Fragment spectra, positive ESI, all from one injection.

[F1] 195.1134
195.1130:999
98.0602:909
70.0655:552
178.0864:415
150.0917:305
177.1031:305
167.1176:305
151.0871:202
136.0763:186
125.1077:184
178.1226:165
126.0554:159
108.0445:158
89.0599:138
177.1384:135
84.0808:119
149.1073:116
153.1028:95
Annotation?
Composition C10H15N2O2+; not identified further. Confidence 1.00. Eluted at 1.7 min.
Peak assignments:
195.1130 = C10H15N2O2+ precursor
178.0864 = C10H12NO2+ (loss of NH3)
177.1031 = C10H13N2O+ (loss of H2O)
167.1176 = C9H15N2O+ (loss of CO)
153.1028 = C8H13N2O+ (loss of C2H2O)
151.0871 = C8H11N2O+ (loss of C2H4O)
150.0917 = C9H12NO+ (loss of CH3NO)
149.1073 = C9H13N2+ (loss of CH2O2)
136.0763 = C8H10NO+ (loss of C2H5NO)
126.0554 = C6H8NO2+ (loss of C4H7N)
125.1077 = C7H13N2+ (loss of C3H2O2)
108.0445 = C6H6NO+ (loss of C4H9NO)
98.0602 = C5H8NO+ (loss of C5H7NO)
84.0808 = C5H10N+ (loss of C5H5NO2)
70.0655 = C4H8N+ (loss of C6H7NO2)

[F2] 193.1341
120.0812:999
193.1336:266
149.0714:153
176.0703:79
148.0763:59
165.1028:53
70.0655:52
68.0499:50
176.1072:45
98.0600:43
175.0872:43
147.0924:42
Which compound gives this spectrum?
Ion C11H17N2O+, likely [M+H]+ of C11H16N2O; structure open. Confidence 0.77. Eluted at 1.6 min.
Peak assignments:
193.1336 = C11H17N2O+ precursor
176.1072 = C11H14NO+ (loss of NH3)
165.1028 = C9H13N2O+ (loss of C2H4)
149.0714 = C8H9N2O+ (loss of C3H8)
148.0763 = C9H10NO+ (loss of C2H7N)
147.0924 = C9H11N2+ (loss of C2H6O)
120.0812 = C8H10N+ (loss of C3H7NO)
98.0600 = C5H8NO+ (loss of C6H9N)
70.0655 = C4H8N+ (loss of C7H9NO)
68.0499 = C4H6N+ (loss of C7H11NO)

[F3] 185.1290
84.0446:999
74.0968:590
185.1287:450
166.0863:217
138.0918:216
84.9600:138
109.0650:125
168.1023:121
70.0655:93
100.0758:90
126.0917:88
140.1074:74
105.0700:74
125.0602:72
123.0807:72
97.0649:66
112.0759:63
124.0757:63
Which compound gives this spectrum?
Composition C9H17N2O2+; not identified further. Class: Carboxylic acids and derivatives. Confidence 0.98. Eluted at 1.6 min.
Peak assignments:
185.1287 = C9H17N2O2+ precursor
168.1023 = C9H14NO2+ (loss of NH3)
140.1074 = C8H14NO+ (loss of CH3NO)
138.0918 = C8H12NO+ (loss of CH5NO)
126.0917 = C7H12NO+ (loss of C2H5NO)
125.0602 = C7H9O2+ (loss of C2H8N2)
124.0757 = C7H10NO+ (loss of C2H7NO)
123.0807 = C8H11O+ (loss of CH6N2O)
112.0759 = C6H10NO+ (loss of C3H7NO)
109.0650 = C7H9O+ (loss of C2H8N2O)
105.0700 = C8H9+ (loss of CH8N2O2)
100.0758 = C5H10NO+ (loss of C4H7NO)
97.0649 = C6H9O+ (loss of C3H8N2O)
84.0446 = C4H6NO+ (loss of C5H11NO)
74.0968 = C4H12N+ (loss of C5H5NO2)
70.0655 = C4H8N+ (loss of C5H9NO2)

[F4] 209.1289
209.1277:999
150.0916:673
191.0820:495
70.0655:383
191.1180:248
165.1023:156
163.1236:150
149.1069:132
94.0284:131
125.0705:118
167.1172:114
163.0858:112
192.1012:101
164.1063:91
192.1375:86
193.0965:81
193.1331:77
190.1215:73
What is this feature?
Composition C11H17N2O2+; not identified further. Confidence 0.97. Eluted at 1.8 min.
Peak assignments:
209.1277 = C11H17N2O2+ precursor
191.1180 = C11H15N2O+ (loss of H2O)
165.1023 = C9H13N2O+ (loss of C2H4O)
163.1236 = C10H15N2+ (loss of CH2O2)
150.0916 = C9H12NO+ (loss of C2H5NO)
149.1069 = C9H13N2+ (loss of C2H4O2)
125.0705 = C6H9N2O+ (loss of C5H8O)
94.0284 = C5H4NO+ (loss of C6H13NO)
70.0655 = C4H8N+ (loss of C7H9NO2)

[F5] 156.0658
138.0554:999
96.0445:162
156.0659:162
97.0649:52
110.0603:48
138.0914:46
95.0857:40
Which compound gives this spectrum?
Ion C7H10NO3+, likely [M+H]+ of C7H9NO3; structure open. Confidence 0.97. Eluted at 1.8 min.
Ranked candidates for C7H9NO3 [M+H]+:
21% 3-(5-oxo-1,2-dihydropyrrol-4-yl)propanoic acid, O=C(O)CCC1=CCNC1=O
5% 3-(5-methyl-1,3-oxazol-4-yl)propanoic acid, Cc1ocnc1CCC(=O)O
74% something else
Peak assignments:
156.0659 = C7H10NO3+ precursor
138.0554 = C7H8NO2+ (loss of H2O)
110.0603 = C6H8NO+ (loss of CH2O2)
97.0649 = C6H9O+ (loss of CHNO2)
96.0445 = C5H6NO+ (loss of C2H4O2)

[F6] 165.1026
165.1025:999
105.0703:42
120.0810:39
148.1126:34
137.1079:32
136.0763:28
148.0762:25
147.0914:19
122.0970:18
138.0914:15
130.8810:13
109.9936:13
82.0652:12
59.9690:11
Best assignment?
Composition C9H13N2O+; not identified further. Confidence 0.99. Eluted at 1.7 min.
Peak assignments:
165.1025 = C9H13N2O+ precursor
148.0762 = C9H10NO+ (loss of NH3)
147.0914 = C9H11N2+ (loss of H2O)
138.0914 = C8H12NO+ (loss of HCN)
137.1079 = C8H13N2+ (loss of CO)
136.0763 = C8H10NO+ (loss of CH3N)
122.0970 = C8H12N+ (loss of HNCO)
120.0810 = C8H10N+ (loss of CH3NO)
105.0703 = C8H9+ (loss of CH4N2O)
82.0652 = C5H8N+ (loss of C4H5NO)

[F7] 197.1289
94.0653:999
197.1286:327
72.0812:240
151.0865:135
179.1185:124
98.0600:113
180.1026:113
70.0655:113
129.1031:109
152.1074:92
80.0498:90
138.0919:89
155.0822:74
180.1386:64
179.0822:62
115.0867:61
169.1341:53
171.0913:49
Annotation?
Composition C10H17N2O2+; not identified further. Confidence 0.97. Eluted at 1.8 min.
Peak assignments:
197.1286 = C10H17N2O2+ precursor
180.1026 = C10H14NO2+ (loss of NH3)
179.1185 = C10H15N2O+ (loss of H2O)
169.1341 = C9H17N2O+ (loss of CO)
155.0822 = C7H11N2O2+ (loss of C3H6)
152.1074 = C9H14NO+ (loss of CH3NO)
151.0865 = C8H11N2O+ (loss of C2H6O)
138.0919 = C8H12NO+ (loss of C2H5NO)
129.1031 = C6H13N2O+ (loss of C4H4O)
115.0867 = C5H11N2O+ (loss of C5H6O)
98.0600 = C5H8NO+ (loss of C5H9NO)
94.0653 = C6H8N+ (loss of C4H9NO2)
80.0498 = C5H6N+ (loss of C5H11NO2)
72.0812 = C4H10N+ (loss of C6H7NO2)
70.0655 = C4H8N+ (loss of C6H9NO2)

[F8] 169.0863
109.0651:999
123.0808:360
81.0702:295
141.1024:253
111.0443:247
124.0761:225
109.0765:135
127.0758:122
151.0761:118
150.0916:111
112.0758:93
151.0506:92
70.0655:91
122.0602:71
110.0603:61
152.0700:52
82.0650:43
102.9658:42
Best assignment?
Composition C9H13O3+; not identified further. May be an in-source fragment. Confidence 1.00. Eluted at 1.5 min.
Peak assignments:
151.0761 = C9H11O2+ (loss of H2O)
127.0758 = C7H11O2+ (loss of C2H2O)
123.0808 = C8H11O+ (loss of CH2O2)
111.0443 = C6H7O2+ (loss of C3H6O)
109.0651 = C7H9O+ (loss of C2H4O2)
81.0702 = C6H9+ (loss of C3H4O3)

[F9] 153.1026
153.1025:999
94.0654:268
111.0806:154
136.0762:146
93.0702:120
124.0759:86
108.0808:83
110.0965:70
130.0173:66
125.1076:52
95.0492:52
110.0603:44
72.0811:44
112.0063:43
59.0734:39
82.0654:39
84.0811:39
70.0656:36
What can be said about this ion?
Composition C8H13N2O+; not identified further. Confidence 1.00. Eluted at 1.6 min.
Peak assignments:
153.1025 = C8H13N2O+ precursor
136.0762 = C8H10NO+ (loss of NH3)
125.1076 = C7H13N2+ (loss of CO)
124.0759 = C7H10NO+ (loss of CH3N)
111.0806 = C7H11O+ (loss of CH2N2)
110.0965 = C7H12N+ (loss of HNCO)
110.0603 = C6H8NO+ (loss of C2H5N)
108.0808 = C7H10N+ (loss of CH3NO)
95.0492 = C6H7O+ (loss of C2H6N2)
94.0654 = C6H8N+ (loss of C2H5NO)
93.0702 = C7H9+ (loss of CH4N2O)
84.0811 = C5H10N+ (loss of C3H3NO)
82.0654 = C5H8N+ (loss of C3H5NO)
72.0811 = C4H10N+ (loss of C4H3NO)
70.0656 = C4H8N+ (loss of C4H5NO)

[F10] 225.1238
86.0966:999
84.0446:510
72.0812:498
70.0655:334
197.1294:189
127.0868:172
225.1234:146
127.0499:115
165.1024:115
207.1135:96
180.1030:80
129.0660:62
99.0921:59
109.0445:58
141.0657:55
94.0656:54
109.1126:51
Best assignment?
Ion C11H17N2O3+, likely [M+H]+ of C11H16N2O3; structure open. Confidence 0.76. Eluted at 1.5 min.
Peak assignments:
225.1234 = C11H17N2O3+ precursor
207.1135 = C11H15N2O2+ (loss of H2O)
197.1294 = C10H17N2O2+ (loss of CO)
180.1030 = C10H14NO2+ (loss of CH3NO)
165.1024 = C9H13N2O+ (loss of C2H4O2)
141.0657 = C6H9N2O2+ (loss of C5H8O)
129.0660 = C5H9N2O2+ (loss of C6H8O)
127.0868 = C6H11N2O+ (loss of C5H6O2)
127.0499 = C5H7N2O2+ (loss of C6H10O)
99.0921 = C5H11N2+ (loss of C6H6O3)
94.0656 = C6H8N+ (loss of C5H9NO3)
86.0966 = C5H12N+ (loss of C6H5NO3)
84.0446 = C4H6NO+ (loss of C7H11NO2)
72.0812 = C4H10N+ (loss of C7H7NO3)
70.0655 = C4H8N+ (loss of C7H9NO3)

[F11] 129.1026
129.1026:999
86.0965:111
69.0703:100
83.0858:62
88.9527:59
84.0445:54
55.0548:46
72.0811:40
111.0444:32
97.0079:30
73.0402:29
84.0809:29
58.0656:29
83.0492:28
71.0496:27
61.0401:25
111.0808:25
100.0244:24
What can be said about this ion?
Composition C6H13N2O+; not identified further. Confidence 1.00. Eluted at 1.6 min.
Peak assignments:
129.1026 = C6H13N2O+ precursor
86.0965 = C5H12N+ (loss of HNCO)
84.0809 = C5H10N+ (loss of CH3NO)
84.0445 = C4H6NO+ (loss of C2H7N)
83.0492 = C5H7O+ (loss of CH6N2)
73.0402 = C2H5N2O+ (loss of C4H8)
72.0811 = C4H10N+ (loss of C2H3NO)
71.0496 = C4H7O+ (loss of C2H6N2)
69.0703 = C5H9+ (loss of CH4N2O)
58.0656 = C3H8N+ (loss of C3H5NO)
55.0548 = C4H7+ (loss of C2H6N2O)

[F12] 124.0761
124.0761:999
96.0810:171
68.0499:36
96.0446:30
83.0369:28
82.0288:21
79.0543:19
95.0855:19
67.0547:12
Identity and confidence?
Composition C7H10NO+; not identified further. Confidence 1.00. Eluted at 1.8 min.
Peak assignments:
124.0761 = C7H10NO+ precursor
96.0810 = C6H10N+ (loss of CO)
96.0446 = C5H6NO+ (loss of C2H4)
82.0288 = C4H4NO+ (loss of C3H6)
79.0543 = C6H7+ (loss of CH3NO)
68.0499 = C4H6N+ (loss of C3H4O)
67.0547 = C5H7+ (loss of C2H3NO)

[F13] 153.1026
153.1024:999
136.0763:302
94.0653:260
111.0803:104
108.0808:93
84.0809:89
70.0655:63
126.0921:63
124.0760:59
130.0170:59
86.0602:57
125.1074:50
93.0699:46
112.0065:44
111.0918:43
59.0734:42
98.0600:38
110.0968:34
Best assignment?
Composition C8H13N2O+; not identified further. Confidence 1.00. Eluted at 1.5 min.
Peak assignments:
153.1024 = C8H13N2O+ precursor
136.0763 = C8H10NO+ (loss of NH3)
126.0921 = C7H12NO+ (loss of HCN)
125.1074 = C7H13N2+ (loss of CO)
124.0760 = C7H10NO+ (loss of CH3N)
111.0918 = C6H11N2+ (loss of C2H2O)
111.0803 = C7H11O+ (loss of CH2N2)
110.0968 = C7H12N+ (loss of HNCO)
108.0808 = C7H10N+ (loss of CH3NO)
98.0600 = C5H8NO+ (loss of C3H5N)
94.0653 = C6H8N+ (loss of C2H5NO)
93.0699 = C7H9+ (loss of CH4N2O)
86.0602 = C4H8NO+ (loss of C4H5N)
84.0809 = C5H10N+ (loss of C3H3NO)
70.0655 = C4H8N+ (loss of C4H5NO)

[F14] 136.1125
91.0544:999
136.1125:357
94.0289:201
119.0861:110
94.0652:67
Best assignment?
Composition C9H14N+; not identified further. Confidence 1.00. Eluted at 1.6 min.
Peak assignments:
136.1125 = C9H14N+ precursor
119.0861 = C9H11+ (loss of NH3)
94.0652 = C6H8N+ (loss of C3H6)
91.0544 = C7H7+ (loss of C2H7N)

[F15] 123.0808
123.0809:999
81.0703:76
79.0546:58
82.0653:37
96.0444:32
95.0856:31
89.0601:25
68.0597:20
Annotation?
Composition C8H11O+; not identified further. Confidence 0.98. Eluted at 1.5 min.
Ranked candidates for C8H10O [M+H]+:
4% bicyclo[4.2.0]oct-2-en-7-one, O=C1CC2C=CCCC12
4% 3-cyclopenta-1,3-dien-1-ylpropanal, O=CCCC1=CC=CC1
4% 3-cyclopropylpenta-2,4-dienal, C=CC(=CC=O)C1CC1
88% something else
Peak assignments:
123.0809 = C8H11O+ precursor
95.0856 = C7H11+ (loss of CO)
81.0703 = C6H9+ (loss of C2H2O)
79.0546 = C6H7+ (loss of C2H4O)

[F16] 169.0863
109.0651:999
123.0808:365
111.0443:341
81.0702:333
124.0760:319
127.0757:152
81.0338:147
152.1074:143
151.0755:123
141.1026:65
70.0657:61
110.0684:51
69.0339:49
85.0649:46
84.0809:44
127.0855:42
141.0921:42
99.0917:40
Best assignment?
Composition C9H13O3+; not identified further. Confidence 1.00. Eluted at 1.7 min.
Peak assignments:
151.0755 = C9H11O2+ (loss of H2O)
141.0921 = C8H13O2+ (loss of CO)
127.0757 = C7H11O2+ (loss of C2H2O)
123.0808 = C8H11O+ (loss of CH2O2)
111.0443 = C6H7O2+ (loss of C3H6O)
109.0651 = C7H9O+ (loss of C2H4O2)
85.0649 = C5H9O+ (loss of C4H4O2)
81.0702 = C6H9+ (loss of C3H4O3)
81.0338 = C5H5O+ (loss of C4H8O2)
69.0339 = C4H5O+ (loss of C5H8O2)

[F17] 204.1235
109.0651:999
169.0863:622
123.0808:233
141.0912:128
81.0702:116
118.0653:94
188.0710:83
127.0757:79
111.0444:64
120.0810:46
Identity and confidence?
Ion C9H18NO4+, likely [M+NH4]+ of C9H14O4; structure open. Class: Lactones. Confidence 0.97. Eluted at 1.7 min.
Ranked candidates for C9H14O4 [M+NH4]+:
6% 3-(2,2-dimethyl-5-oxooxolan-3-yl)propanoic acid, CC1(C)OC(=O)CC1CCC(=O)O
4% 3-hydroxy-5,5-dimethyl-3-(2-oxopropyl)oxolan-2-one, CC(=O)CC1(O)CC(C)(C)OC1=O
90% something else
Peak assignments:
169.0863 = C9H13O3+ (loss of H2O + NH3)
141.0912 = C8H13O2+ (loss of CH5NO2)
127.0757 = C7H11O2+ (loss of C2H7NO2)
123.0808 = C8H11O+ (loss of CH7NO3)
111.0444 = C6H7O2+ (loss of C3H11NO2)
109.0651 = C7H9O+ (loss of C2H9NO3)
81.0702 = C6H9+ (loss of C3H9NO4)

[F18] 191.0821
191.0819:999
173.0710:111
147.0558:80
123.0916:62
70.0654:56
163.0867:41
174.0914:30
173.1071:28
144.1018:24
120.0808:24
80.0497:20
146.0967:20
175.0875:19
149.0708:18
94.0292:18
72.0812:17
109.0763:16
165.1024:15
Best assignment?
Ion formula probably C10H11N2O2+. Confidence 0.51. Eluted at 1.8 min.
Peak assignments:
191.0819 = C10H11N2O2+ precursor
173.0710 = C10H9N2O+ (loss of H2O)
163.0867 = C9H11N2O+ (loss of CO)
149.0708 = C8H9N2O+ (loss of C2H2O)
147.0558 = C8H7N2O+ (loss of C2H4O)
120.0808 = C8H10N+ (loss of C2HNO2)
109.0763 = C6H9N2+ (loss of C4H2O2)
94.0292 = C5H4NO+ (loss of C5H7NO)
80.0497 = C5H6N+ (loss of C5H5NO2)
70.0654 = C4H8N+ (loss of C6H3NO2)

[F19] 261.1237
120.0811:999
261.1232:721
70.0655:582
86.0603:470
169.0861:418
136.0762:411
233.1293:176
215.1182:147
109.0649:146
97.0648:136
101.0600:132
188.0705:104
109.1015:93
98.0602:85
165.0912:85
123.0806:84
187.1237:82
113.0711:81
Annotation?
Composition C14H17N2O3+; not identified further. Class: Carboxylic acids and derivatives. Confidence 1.00. Eluted at 1.6 min.
Peak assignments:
261.1232 = C14H17N2O3+ precursor
233.1293 = C13H17N2O2+ (loss of CO)
215.1182 = C13H15N2O+ (loss of CH2O2)
188.0705 = C11H10NO2+ (loss of C3H7NO)
187.1237 = C12H15N2+ (loss of C2H2O3)
169.0861 = C9H13O3+ (loss of C5H4N2)
165.0912 = C10H13O2+ (loss of C4H4N2O)
136.0762 = C8H10NO+ (loss of C6H7NO2)
123.0806 = C8H11O+ (loss of C6H6N2O2)
120.0811 = C8H10N+ (loss of C6H7NO3)
113.0711 = C5H9N2O+ (loss of C9H8O2)
109.1015 = C8H13+ (loss of C6H4N2O3)
109.0649 = C7H9O+ (loss of C7H8N2O2)
101.0600 = C5H9O2+ (loss of C9H8N2O)
98.0602 = C5H8NO+ (loss of C9H9NO2)
97.0648 = C6H9O+ (loss of C8H8N2O2)
86.0603 = C4H8NO+ (loss of C10H9NO2)
70.0655 = C4H8N+ (loss of C10H9NO3)

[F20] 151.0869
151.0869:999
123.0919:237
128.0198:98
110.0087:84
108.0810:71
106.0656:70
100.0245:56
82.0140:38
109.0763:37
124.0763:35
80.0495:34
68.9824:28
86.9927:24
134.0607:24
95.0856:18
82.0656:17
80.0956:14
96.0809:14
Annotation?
Composition C8H11N2O+; not identified further. Confidence 0.97. Eluted at 1.8 min.
Peak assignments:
151.0869 = C8H11N2O+ precursor
134.0607 = C8H8NO+ (loss of NH3)
124.0763 = C7H10NO+ (loss of HCN)
123.0919 = C7H11N2+ (loss of CO)
109.0763 = C6H9N2+ (loss of C2H2O)
108.0810 = C7H10N+ (loss of HNCO)
106.0656 = C7H8N+ (loss of CH3NO)
96.0809 = C6H10N+ (loss of C2HNO)
95.0856 = C7H11+ (loss of CN2O)
82.0656 = C5H8N+ (loss of C3H3NO)
80.0495 = C5H6N+ (loss of C3H5NO)

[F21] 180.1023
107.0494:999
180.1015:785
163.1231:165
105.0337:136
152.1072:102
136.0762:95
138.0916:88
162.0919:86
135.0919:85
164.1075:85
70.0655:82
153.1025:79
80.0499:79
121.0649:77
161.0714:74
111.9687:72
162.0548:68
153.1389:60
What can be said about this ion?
Composition C10H14NO2+; not identified further. Confidence 1.00. Eluted at 1.5 min.
Peak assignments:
180.1015 = C10H14NO2+ precursor
162.0919 = C10H12NO+ (loss of H2O)
152.1072 = C9H14NO+ (loss of CO)
138.0916 = C8H12NO+ (loss of C2H2O)
136.0762 = C8H10NO+ (loss of C2H4O)
121.0649 = C8H9O+ (loss of C2H5NO)
107.0494 = C7H7O+ (loss of C3H7NO)
105.0337 = C7H5O+ (loss of C3H9NO)
80.0499 = C5H6N+ (loss of C5H8O2)
70.0655 = C4H8N+ (loss of C6H6O2)

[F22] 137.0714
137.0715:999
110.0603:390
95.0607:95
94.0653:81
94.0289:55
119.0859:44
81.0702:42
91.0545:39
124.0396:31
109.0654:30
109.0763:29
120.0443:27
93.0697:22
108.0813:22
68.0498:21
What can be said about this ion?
Composition C7H9N2O+; not identified further. Confidence 0.98. Eluted at 1.7 min.
Peak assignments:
137.0715 = C7H9N2O+ precursor
120.0443 = C7H6NO+ (loss of NH3)
110.0603 = C6H8NO+ (loss of HCN)
109.0763 = C6H9N2+ (loss of CO)
95.0607 = C5H7N2+ (loss of C2H2O)
94.0653 = C6H8N+ (loss of HNCO)
94.0289 = C5H4NO+ (loss of C2H5N)
81.0702 = C6H9+ (loss of CN2O)
68.0498 = C4H6N+ (loss of C3H3NO)

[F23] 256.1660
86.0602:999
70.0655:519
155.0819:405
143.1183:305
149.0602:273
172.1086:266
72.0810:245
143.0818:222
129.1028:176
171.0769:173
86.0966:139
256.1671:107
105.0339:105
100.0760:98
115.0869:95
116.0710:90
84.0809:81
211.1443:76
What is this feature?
Ion formula probably C12H22N3O3+. Confidence 0.88. Eluted at 1.6 min.
Peak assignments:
256.1671 = C12H22N3O3+ precursor
211.1443 = C11H19N2O2+ (loss of CH3NO)
172.1086 = C7H14N3O2+ (loss of C5H8O)
171.0769 = C7H11N2O3+ (loss of C5H11N)
155.0819 = C7H11N2O2+ (loss of C5H11NO)
149.0602 = C9H9O2+ (loss of C3H13N3O)
143.1183 = C7H15N2O+ (loss of C5H7NO2)
143.0818 = C6H11N2O2+ (loss of C6H11NO)
129.1028 = C6H13N2O+ (loss of C6H9NO2)
116.0710 = C5H10NO2+ (loss of C7H12N2O)
115.0869 = C5H11N2O+ (loss of C7H11NO2)
105.0339 = C7H5O+ (loss of C5H17N3O2)
100.0760 = C5H10NO+ (loss of C7H12N2O2)
86.0966 = C5H12N+ (loss of C7H10N2O3)
86.0602 = C4H8NO+ (loss of C8H14N2O2)
84.0809 = C5H10N+ (loss of C7H12N2O3)
72.0810 = C4H10N+ (loss of C8H12N2O3)
70.0655 = C4H8N+ (loss of C8H14N2O3)

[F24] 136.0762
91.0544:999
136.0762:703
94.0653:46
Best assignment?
Composition C8H10NO+; not identified further. Class: Benzene and substituted derivatives. Confidence 1.00. Eluted at 1.8 min.
Peak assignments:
136.0762 = C8H10NO+ precursor
94.0653 = C6H8N+ (loss of C2H2O)
91.0544 = C7H7+ (loss of CH3NO)

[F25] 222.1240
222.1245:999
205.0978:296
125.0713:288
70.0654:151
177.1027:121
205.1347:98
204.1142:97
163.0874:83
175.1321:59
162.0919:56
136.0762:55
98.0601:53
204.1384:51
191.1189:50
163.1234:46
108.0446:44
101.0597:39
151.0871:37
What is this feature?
Composition C11H16N3O2+; not identified further. Confidence 1.00. Eluted at 1.6 min.
Peak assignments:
222.1245 = C11H16N3O2+ precursor
205.0978 = C11H13N2O2+ (loss of NH3)
204.1142 = C11H14N3O+ (loss of H2O)
177.1027 = C10H13N2O+ (loss of CH3NO)
163.1234 = C10H15N2+ (loss of CHNO2)
163.0874 = C9H11N2O+ (loss of C2H5NO)
162.0919 = C10H12NO+ (loss of CH4N2O)
151.0871 = C8H11N2O+ (loss of C3H5NO)
136.0762 = C8H10NO+ (loss of C3H6N2O)
125.0713 = C6H9N2O+ (loss of C5H7NO)
108.0446 = C6H6NO+ (loss of C5H10N2O)
101.0597 = C5H9O2+ (loss of C6H7N3)
98.0601 = C5H8NO+ (loss of C6H8N2O)
70.0654 = C4H8N+ (loss of C7H8N2O2)

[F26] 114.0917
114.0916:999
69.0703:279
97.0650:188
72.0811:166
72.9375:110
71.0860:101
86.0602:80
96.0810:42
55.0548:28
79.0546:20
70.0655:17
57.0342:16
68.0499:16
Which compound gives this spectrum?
Composition C6H12NO+; not identified further. Confidence 1.00. Eluted at 1.7 min.
Peak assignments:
114.0916 = C6H12NO+ precursor
97.0650 = C6H9O+ (loss of NH3)
96.0810 = C6H10N+ (loss of H2O)
86.0602 = C4H8NO+ (loss of C2H4)
79.0546 = C6H7+ (loss of H2O + NH3)
72.0811 = C4H10N+ (loss of C2H2O)
71.0860 = C5H11+ (loss of HNCO)
70.0655 = C4H8N+ (loss of C2H4O)
69.0703 = C5H9+ (loss of CH3NO)
68.0499 = C4H6N+ (loss of C2H6O)
57.0342 = C3H5O+ (loss of C3H7N)
55.0548 = C4H7+ (loss of C2H5NO)

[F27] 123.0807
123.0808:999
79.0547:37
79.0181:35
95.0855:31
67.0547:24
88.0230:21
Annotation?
Ion C8H11O+, likely [M+H]+ of C8H10O; structure open. Confidence 0.93. Eluted at 1.5 min.
Ranked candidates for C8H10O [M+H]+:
13% 2-Phenylethanol, OCCc1ccccc1
7% 4-Methylbenzyl alcohol, Cc1ccc(CO)cc1
3% 3-(cyclopenten-1-yl)prop-2-enal, O=CC=CC1=CCCC1
77% something else
Peak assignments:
123.0808 = C8H11O+ precursor
95.0855 = C7H11+ (loss of CO)
79.0547 = C6H7+ (loss of C2H4O)
79.0181 = C5H3O+ (loss of C3H8)
67.0547 = C5H7+ (loss of C3H4O)

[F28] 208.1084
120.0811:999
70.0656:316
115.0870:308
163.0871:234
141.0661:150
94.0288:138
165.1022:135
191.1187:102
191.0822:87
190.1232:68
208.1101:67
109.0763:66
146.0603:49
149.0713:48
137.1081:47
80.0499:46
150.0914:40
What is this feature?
Ion C10H14N3O2+, likely [M+H]+ of C10H13N3O2; structure open. Confidence 0.84. Eluted at 1.6 min.
Peak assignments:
208.1101 = C10H14N3O2+ precursor
191.0822 = C10H11N2O2+ (loss of NH3)
165.1022 = C9H13N2O+ (loss of HNCO)
163.0871 = C9H11N2O+ (loss of CH3NO)
150.0914 = C9H12NO+ (loss of CH2N2O)
149.0713 = C8H9N2O+ (loss of C2H5NO)
146.0603 = C9H8NO+ (loss of CH6N2O)
141.0661 = C6H9N2O2+ (loss of C4H5N)
137.1081 = C8H13N2+ (loss of C2HNO2)
120.0811 = C8H10N+ (loss of C2H4N2O2)
115.0870 = C5H11N2O+ (loss of C5H3NO)
109.0763 = C6H9N2+ (loss of C4H5NO2)
94.0288 = C5H4NO+ (loss of C5H10N2O)
80.0499 = C5H6N+ (loss of C5H8N2O2)
70.0656 = C4H8N+ (loss of C6H6N2O2)

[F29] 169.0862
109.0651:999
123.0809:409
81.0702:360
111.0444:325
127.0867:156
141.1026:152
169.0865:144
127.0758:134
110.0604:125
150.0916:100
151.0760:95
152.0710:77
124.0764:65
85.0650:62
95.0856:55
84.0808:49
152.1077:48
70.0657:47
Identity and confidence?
Ion C9H13O3+, likely [M+H]+ of C9H12O3; structure open. Confidence 0.92. Eluted at 1.8 min.
Ranked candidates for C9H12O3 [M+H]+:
40% 3-methyl-2-(3-oxobutyl)-2H-furan-5-one, CC(=O)CCC1OC(=O)C=C1C
10% 3,5-dimethyl-5-(2-oxopropyl)furan-2-one, CC(=O)CC1(C)C=C(C)C(=O)O1
5% CC(=O)CCC1=C(C)COC1=O (in silico)
45% something else
Peak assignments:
169.0865 = C9H13O3+ precursor
151.0760 = C9H11O2+ (loss of H2O)
127.0758 = C7H11O2+ (loss of C2H2O)
123.0809 = C8H11O+ (loss of CH2O2)
111.0444 = C6H7O2+ (loss of C3H6O)
109.0651 = C7H9O+ (loss of C2H4O2)
95.0856 = C7H11+ (loss of C2H2O3)
85.0650 = C5H9O+ (loss of C4H4O2)
81.0702 = C6H9+ (loss of C3H4O3)

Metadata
Sample origin: Homo sapiens
Mass spectrometer: Q Exactive
Study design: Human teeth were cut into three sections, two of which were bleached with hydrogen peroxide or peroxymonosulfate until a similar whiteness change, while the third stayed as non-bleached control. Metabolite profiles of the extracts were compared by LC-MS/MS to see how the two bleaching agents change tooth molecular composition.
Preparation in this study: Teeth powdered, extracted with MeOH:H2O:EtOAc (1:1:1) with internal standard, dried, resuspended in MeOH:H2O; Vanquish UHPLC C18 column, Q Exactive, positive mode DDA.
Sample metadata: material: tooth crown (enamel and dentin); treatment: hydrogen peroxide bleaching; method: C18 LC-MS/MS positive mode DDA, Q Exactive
Data set: phase 3 300 human teeth samples
Accession: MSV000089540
